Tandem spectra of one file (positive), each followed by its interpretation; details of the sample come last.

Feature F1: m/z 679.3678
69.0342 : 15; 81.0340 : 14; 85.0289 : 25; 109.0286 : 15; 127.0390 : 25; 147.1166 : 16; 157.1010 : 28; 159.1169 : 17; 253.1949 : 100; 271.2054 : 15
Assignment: Likely formula C36H54O12 ([M+H]+, ion C36H55O12+). Estimated probability 0.98. CE 27.5.
Peak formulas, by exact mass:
271.2054 = C19H27O+
253.1949 = C19H25+
159.1169 = C12H15+
157.1010 = C12H13+
147.1166 = C11H15+
127.0390 = C6H7O3+
109.0286 = C6H5O2+
85.0289 = C4H5O2+
81.0340 = C5H5O+
69.0342 = C4H5O+

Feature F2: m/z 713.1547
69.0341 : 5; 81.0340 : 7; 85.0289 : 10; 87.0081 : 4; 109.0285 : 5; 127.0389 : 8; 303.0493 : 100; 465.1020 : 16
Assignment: Likely formula C30H32O20 ([M+H]+, ion C30H33O20+). Estimated probability 0.98. CE 27.5.
Ranked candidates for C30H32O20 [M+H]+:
0.13 O=C(O)CC(=O)OCC1OC(Oc2c(-c3ccc(OC4OC(CO)C(O)C(O)C4O)c(O)c3)oc3cc(O)cc(O)c3c2=O)C(O)C(O)C1O
0.11 O=C(O)CC(=O)OCC1OC(OCC2OC(Oc3c(-c4ccc(O)c(O)c4)oc4cc(O)cc(O)c4c3=O)C(O)C(O)C2O)C(O)C(O)C1O (in silico)
0.03 O=C(O)CC(=O)OCC1OC(Oc2c(-c3ccc(O)c(OC4OC(CO)C(O)C(O)C4O)c3)oc3cc(O)cc(O)c3c2=O)C(O)C(O)C1O (in silico)
0.73 none of these
Peak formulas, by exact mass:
465.1020 = C21H21O12+
303.0493 = C15H11O7+
127.0389 = C6H7O3+
109.0285 = C6H5O2+
87.0081 = C3H3O3+
85.0289 = C4H5O2+
81.0340 = C5H5O+
69.0341 = C4H5O+

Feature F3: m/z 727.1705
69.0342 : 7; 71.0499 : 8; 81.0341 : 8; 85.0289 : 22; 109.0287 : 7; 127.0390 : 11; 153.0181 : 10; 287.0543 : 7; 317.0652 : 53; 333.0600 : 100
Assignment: Best ion formula, uncertain: C31H35O20+. Likely class: Flavonoids. Estimated probability 0.83. CE 27.5.
Peak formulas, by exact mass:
333.0600 = C16H13O8+
317.0652 = C16H13O7+
287.0543 = C15H11O6+
153.0181 = C7H5O4+
127.0390 = C6H7O3+
109.0287 = C6H5O2+
85.0289 = C4H5O2+
81.0341 = C5H5O+
71.0499 = C4H7O+
69.0342 = C4H5O+

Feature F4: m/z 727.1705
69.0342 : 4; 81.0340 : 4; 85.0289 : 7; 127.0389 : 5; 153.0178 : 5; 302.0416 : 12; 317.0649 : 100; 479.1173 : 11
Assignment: Likely formula C31H34O20 ([M+H]+, ion C31H35O20+). Estimated probability 0.98. CE 27.5.
Peak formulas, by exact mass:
479.1173 = C22H23O12+
317.0649 = C16H13O7+
302.0416 = C15H10O7+•
153.0178 = C7H5O4+
127.0389 = C6H7O3+
85.0289 = C4H5O2+
81.0340 = C5H5O+
69.0342 = C4H5O+

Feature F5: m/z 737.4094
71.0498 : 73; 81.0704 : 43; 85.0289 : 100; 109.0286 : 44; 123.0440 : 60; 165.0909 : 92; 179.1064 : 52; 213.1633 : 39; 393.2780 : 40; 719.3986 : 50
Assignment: Likely formula C39H60O13 ([M+H]+, ion C39H61O13+). Likely class: Steroids and steroid derivatives. Estimated probability 0.97. CE 27.5.
Peak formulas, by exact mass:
719.3986 = C39H59O12+
393.2780 = C27H37O2+
213.1633 = C16H21+
179.1064 = C11H15O2+
165.0909 = C10H13O2+
123.0440 = C7H7O2+
109.0286 = C6H5O2+
85.0289 = C4H5O2+
81.0704 = C6H9+
71.0498 = C4H7O+

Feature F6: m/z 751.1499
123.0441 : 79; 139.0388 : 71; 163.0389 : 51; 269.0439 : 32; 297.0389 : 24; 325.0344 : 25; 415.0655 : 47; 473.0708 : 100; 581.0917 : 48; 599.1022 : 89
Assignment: Likely formula C36H30O18 ([M+H]+, ion C36H31O18+). Estimated probability 0.97. CE 27.5.
Peak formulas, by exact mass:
599.1022 = C28H23O15+
581.0917 = C28H21O14+
473.0708 = C22H17O12+
415.0655 = C20H15O10+
325.0344 = C17H9O7+
297.0389 = C16H9O6+
269.0439 = C15H9O5+
163.0389 = C9H7O3+
139.0388 = C7H7O3+
123.0441 = C7H7O2+

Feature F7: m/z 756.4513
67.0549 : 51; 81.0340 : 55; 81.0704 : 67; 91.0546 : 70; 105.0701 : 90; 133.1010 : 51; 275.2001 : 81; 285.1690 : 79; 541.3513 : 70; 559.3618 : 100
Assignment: Likely formula C39H62O13 ([M+NH4]+, ion C39H66NO13+). Estimated probability 0.92. CE 27.5.
Peak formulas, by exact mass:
559.3618 = C33H51O7+
285.1690 = C15H25O5+
275.2001 = C18H27O2+
133.1010 = C10H13+
105.0701 = C8H9+
91.0546 = C7H7+
81.0704 = C6H9+
81.0340 = C5H5O+
67.0549 = C5H7+

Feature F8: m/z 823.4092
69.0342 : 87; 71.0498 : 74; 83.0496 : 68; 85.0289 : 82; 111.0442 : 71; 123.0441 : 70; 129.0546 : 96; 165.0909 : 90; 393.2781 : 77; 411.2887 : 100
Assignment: Likely formula C42H62O16 ([M+H]+, ion C42H63O16+). Estimated probability 0.94. CE 27.5.
Peak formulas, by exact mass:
411.2887 = C27H39O3+
393.2781 = C27H37O2+
165.0909 = C10H13O2+
129.0546 = C6H9O3+
123.0441 = C7H7O2+
111.0442 = C6H7O2+
85.0289 = C4H5O2+
83.0496 = C5H7O+
71.0498 = C4H7O+
69.0342 = C4H5O+

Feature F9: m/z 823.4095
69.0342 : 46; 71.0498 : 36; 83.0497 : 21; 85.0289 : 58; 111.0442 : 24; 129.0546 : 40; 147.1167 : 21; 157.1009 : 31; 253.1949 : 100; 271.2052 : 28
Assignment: The ion is C42H63O16+. Estimated probability 0.98. CE 27.5.
Peak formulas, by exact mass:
271.2052 = C19H27O+
253.1949 = C19H25+
157.1009 = C12H13+
147.1167 = C11H15+
129.0546 = C6H9O3+
111.0442 = C6H7O2+
85.0289 = C4H5O2+
83.0497 = C5H7O+
71.0498 = C4H7O+
69.0342 = C4H5O+

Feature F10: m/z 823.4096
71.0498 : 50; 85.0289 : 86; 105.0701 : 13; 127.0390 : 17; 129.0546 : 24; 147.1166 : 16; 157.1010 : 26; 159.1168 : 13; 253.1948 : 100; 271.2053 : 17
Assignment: Likely formula C42H62O16 ([M+H]+, ion C42H63O16+). Estimated probability 0.91. CE 27.5.
Peak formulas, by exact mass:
271.2053 = C19H27O+
253.1948 = C19H25+
159.1168 = C12H15+
157.1010 = C12H13+
147.1166 = C11H15+
129.0546 = C6H9O3+
127.0390 = C6H7O3+
105.0701 = C8H9+
85.0289 = C4H5O2+
71.0498 = C4H7O+

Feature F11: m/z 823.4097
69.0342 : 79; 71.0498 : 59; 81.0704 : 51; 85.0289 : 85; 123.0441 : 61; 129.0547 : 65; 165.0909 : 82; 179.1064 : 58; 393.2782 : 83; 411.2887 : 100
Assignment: Likely formula C42H62O16 ([M+H]+, ion C42H63O16+). Likely class: Steroids and steroid derivatives. Estimated probability 0.94. CE 27.5.
Peak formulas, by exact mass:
411.2887 = C27H39O3+
393.2782 = C27H37O2+
179.1064 = C11H15O2+
165.0909 = C10H13O2+
129.0547 = C6H9O3+
123.0441 = C7H7O2+
85.0289 = C4H5O2+
81.0704 = C6H9+
71.0498 = C4H7O+
69.0342 = C4H5O+

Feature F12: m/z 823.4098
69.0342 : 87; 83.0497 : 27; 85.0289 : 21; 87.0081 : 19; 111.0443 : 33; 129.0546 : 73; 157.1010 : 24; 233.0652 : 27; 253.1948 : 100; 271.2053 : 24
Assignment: The ion is C42H63O16+. Estimated probability 0.98. CE 27.5.
Peak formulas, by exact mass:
271.2053 = C19H27O+
253.1948 = C19H25+
233.0652 = C9H13O7+
157.1010 = C12H13+
129.0546 = C6H9O3+
111.0443 = C6H7O2+
87.0081 = C3H3O3+
85.0289 = C4H5O2+
83.0497 = C5H7O+
69.0342 = C4H5O+

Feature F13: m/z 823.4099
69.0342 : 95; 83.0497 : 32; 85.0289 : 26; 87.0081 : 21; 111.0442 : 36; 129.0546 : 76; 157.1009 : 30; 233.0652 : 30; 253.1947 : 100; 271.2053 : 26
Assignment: The ion is C42H63O16+. Estimated probability 0.98. CE 27.5.
Peak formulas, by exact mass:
271.2053 = C19H27O+
253.1947 = C19H25+
233.0652 = C9H13O7+
157.1009 = C12H13+
129.0546 = C6H9O3+
111.0442 = C6H7O2+
87.0081 = C3H3O3+
85.0289 = C4H5O2+
83.0497 = C5H7O+
69.0342 = C4H5O+

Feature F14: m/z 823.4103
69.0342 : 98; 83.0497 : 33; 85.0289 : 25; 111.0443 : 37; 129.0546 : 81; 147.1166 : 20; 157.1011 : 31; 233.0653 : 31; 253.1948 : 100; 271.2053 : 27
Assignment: The ion is C42H63O16+. Estimated probability 0.98. CE 27.5.
Peak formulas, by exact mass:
271.2053 = C19H27O+
253.1948 = C19H25+
233.0653 = C9H13O7+
157.1011 = C12H13+
147.1166 = C11H15+
129.0546 = C6H9O3+
111.0443 = C6H7O2+
85.0289 = C4H5O2+
83.0497 = C5H7O+
69.0342 = C4H5O+

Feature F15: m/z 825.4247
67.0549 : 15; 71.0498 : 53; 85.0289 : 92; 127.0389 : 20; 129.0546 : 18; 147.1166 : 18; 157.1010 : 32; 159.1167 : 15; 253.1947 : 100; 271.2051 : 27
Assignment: Likely formula C42H64O16 ([M+H]+, ion C42H65O16+). Estimated probability 0.99. CE 27.5.
Peak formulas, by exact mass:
271.2051 = C19H27O+
253.1947 = C19H25+
159.1167 = C12H15+
157.1010 = C12H13+
147.1166 = C11H15+
129.0546 = C6H9O3+
127.0389 = C6H7O3+
85.0289 = C4H5O2+
71.0498 = C4H7O+
67.0549 = C5H7+

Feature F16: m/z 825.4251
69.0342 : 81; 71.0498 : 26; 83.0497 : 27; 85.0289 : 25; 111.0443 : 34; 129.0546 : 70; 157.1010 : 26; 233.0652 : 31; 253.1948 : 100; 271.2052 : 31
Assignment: Likely formula C42H64O16 ([M+H]+, ion C42H65O16+). Estimated probability 0.96. CE 27.5.
Peak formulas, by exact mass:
271.2052 = C19H27O+
253.1948 = C19H25+
233.0652 = C9H13O7+
157.1010 = C12H13+
129.0546 = C6H9O3+
111.0443 = C6H7O2+
85.0289 = C4H5O2+
83.0497 = C5H7O+
71.0498 = C4H7O+
69.0342 = C4H5O+

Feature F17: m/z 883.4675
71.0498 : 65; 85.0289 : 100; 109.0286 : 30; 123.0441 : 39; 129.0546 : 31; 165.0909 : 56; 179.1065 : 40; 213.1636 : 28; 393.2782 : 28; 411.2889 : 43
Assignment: Likely formula C45H70O17 ([M+H]+, ion C45H71O17+). Estimated probability 0.96. CE 27.5.
Peak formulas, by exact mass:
411.2889 = C27H39O3+
393.2782 = C27H37O2+
213.1636 = C16H21+
179.1065 = C11H15O2+
165.0909 = C10H13O2+
129.0546 = C6H9O3+
123.0441 = C7H7O2+
109.0286 = C6H5O2+
85.0289 = C4H5O2+
71.0498 = C4H7O+

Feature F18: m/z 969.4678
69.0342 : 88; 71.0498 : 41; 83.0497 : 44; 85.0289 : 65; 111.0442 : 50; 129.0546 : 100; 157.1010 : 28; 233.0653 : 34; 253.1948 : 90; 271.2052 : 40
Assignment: The ion is C48H73O20+. Estimated probability 0.98. CE 27.5.
Peak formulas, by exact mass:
271.2052 = C19H27O+
253.1948 = C19H25+
233.0653 = C9H13O7+
157.1010 = C12H13+
129.0546 = C6H9O3+
111.0442 = C6H7O2+
85.0289 = C4H5O2+
83.0497 = C5H7O+
71.0498 = C4H7O+
69.0342 = C4H5O+

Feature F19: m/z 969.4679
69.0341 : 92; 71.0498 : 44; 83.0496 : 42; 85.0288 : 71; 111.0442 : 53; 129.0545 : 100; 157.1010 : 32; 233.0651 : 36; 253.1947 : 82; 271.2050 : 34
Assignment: The ion is C48H73O20+. Estimated probability 0.98. CE 27.5.
Peak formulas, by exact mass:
271.2050 = C19H27O+
253.1947 = C19H25+
233.0651 = C9H13O7+
157.1010 = C12H13+
129.0545 = C6H9O3+
111.0442 = C6H7O2+
85.0288 = C4H5O2+
83.0496 = C5H7O+
71.0498 = C4H7O+
69.0341 = C4H5O+

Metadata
Species named by the depositors: Dioscorea bulbifera
Instrument: Q Exactive
Dataset: Reference metabolome of Dioscorea bulbifera, several tissues, redundant spectra removed
